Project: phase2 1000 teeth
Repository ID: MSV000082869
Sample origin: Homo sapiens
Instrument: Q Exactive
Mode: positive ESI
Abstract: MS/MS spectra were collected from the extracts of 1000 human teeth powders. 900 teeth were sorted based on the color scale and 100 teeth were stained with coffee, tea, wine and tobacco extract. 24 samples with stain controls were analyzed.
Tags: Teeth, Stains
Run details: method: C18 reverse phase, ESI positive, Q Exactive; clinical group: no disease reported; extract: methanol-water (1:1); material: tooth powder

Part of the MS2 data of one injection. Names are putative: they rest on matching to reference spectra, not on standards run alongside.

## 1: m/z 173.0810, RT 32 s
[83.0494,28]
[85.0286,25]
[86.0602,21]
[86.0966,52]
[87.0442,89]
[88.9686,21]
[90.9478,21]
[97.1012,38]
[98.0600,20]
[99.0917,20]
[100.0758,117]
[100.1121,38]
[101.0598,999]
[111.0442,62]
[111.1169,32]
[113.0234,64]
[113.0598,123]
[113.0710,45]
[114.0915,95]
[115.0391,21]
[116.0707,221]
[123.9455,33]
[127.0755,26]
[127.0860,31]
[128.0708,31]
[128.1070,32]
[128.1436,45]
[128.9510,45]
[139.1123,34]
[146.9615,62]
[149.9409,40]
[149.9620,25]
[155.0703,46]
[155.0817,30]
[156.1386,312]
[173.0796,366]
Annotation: Fragment formulas: 113.0598 C6H9O2+, 101.0598 C5H9O2+, 87.0442 C4H7O2+. Composition C8H13O4+; not identified further. Confidence 0.99.

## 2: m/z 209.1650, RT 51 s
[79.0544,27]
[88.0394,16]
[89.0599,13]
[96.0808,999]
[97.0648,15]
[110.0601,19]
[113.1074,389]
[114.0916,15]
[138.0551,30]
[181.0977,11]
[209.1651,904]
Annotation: Composition C12H21N2O+; not identified further. Confidence 0.99.
Possible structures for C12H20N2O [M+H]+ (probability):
- 1-(3,4,5,6-tetrahydro-2H-azepin-7-yl)azepan-2-one, O=C1CCCCCN1C1=NCCCCC1 12%
- not listed 88%

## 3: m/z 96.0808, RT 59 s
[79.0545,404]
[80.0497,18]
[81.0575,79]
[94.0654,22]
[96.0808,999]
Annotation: Fragment formulas: 80.0497 C5H6N+, 79.0545 C6H7+. Composition C6H10N+; not identified further. Confidence 1.00.

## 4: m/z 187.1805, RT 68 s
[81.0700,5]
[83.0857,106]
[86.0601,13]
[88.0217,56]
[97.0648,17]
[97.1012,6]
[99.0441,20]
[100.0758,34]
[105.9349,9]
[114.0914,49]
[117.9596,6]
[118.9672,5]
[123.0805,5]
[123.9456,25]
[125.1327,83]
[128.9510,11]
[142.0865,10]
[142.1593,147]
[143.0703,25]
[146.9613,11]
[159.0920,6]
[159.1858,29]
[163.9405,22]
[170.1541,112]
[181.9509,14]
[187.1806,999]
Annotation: Composition C10H23N2O+; not identified further. Confidence 1.00.

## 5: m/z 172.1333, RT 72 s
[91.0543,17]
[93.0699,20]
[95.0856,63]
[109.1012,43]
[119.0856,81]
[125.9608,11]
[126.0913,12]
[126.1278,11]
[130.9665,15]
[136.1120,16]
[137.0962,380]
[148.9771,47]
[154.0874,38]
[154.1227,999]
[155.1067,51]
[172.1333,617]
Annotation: Main product ions: 155.1067 C9H15O2+, 154.1227 C9H16NO+, 137.0962 C9H13O+, 119.0856 C9H11+, 109.1012 C8H13+, 95.0856 C7H11+. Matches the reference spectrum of gabapentin. Formula C9H17NO2, ion [M+H]+, structure NCC1(CC(=O)O)CCCCC1.

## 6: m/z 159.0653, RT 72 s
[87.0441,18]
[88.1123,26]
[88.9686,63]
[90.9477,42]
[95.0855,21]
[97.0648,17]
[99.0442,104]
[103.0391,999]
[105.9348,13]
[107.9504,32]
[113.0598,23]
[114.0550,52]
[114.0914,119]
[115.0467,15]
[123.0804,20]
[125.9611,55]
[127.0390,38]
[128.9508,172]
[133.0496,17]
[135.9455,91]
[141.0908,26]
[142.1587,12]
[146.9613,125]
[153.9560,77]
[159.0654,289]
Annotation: Peaks explained: 103.0391 C4H7O3+, 99.0442 C5H7O2+. Likely formula C7H10O4 ([M+H]+, ion C7H11O4+). Confidence 0.90.

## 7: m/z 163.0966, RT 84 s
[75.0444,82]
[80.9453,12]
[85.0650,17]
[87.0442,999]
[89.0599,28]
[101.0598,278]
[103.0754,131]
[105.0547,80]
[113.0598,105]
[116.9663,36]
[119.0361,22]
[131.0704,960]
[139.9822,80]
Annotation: Likely formula C7H14O4 ([M+H]+, ion C7H15O4+). Confidence 0.96.

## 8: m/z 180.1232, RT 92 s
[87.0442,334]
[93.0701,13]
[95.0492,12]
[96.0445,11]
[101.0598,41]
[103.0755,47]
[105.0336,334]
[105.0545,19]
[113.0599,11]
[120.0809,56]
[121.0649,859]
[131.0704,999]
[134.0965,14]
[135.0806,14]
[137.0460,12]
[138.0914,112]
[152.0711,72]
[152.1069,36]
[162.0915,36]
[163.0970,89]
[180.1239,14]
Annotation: Fragments: 163.0970 C7H15O4+, 131.0704 C6H11O3+, 103.0755 C5H11O2+, 87.0442 C4H7O2+. Likely formula C7H14O4 ([M+NH4]+, ion C7H18NO4+). Confidence 0.97.

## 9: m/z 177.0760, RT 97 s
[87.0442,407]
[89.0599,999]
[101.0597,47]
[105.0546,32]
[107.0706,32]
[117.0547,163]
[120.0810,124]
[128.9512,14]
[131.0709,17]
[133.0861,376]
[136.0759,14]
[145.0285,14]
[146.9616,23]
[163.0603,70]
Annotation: Level 4: C7H12O5 | [M+H]+.

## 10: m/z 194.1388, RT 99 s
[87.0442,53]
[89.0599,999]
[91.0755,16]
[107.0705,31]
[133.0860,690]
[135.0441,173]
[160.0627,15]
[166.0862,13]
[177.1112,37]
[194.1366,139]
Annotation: Composition C8H20NO4+; not identified further. Confidence 1.00.

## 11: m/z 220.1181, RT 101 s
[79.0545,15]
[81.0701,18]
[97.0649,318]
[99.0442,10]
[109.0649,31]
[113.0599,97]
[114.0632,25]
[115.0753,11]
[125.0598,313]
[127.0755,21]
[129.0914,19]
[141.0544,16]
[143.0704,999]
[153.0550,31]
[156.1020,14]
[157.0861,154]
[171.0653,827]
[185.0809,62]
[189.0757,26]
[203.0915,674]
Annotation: Likely formula C9H14O5 ([M+NH4]+, ion C9H18NO5+). Confidence 0.99.

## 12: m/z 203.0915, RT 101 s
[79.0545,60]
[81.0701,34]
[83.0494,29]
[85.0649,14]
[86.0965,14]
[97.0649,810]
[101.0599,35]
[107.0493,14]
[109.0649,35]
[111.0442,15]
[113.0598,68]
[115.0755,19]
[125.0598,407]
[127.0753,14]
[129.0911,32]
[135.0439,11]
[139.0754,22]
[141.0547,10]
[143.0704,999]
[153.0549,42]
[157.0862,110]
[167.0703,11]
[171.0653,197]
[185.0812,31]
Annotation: Composition C9H15O5+; not identified further. Confidence 1.00. May be an in-source fragment of 11.
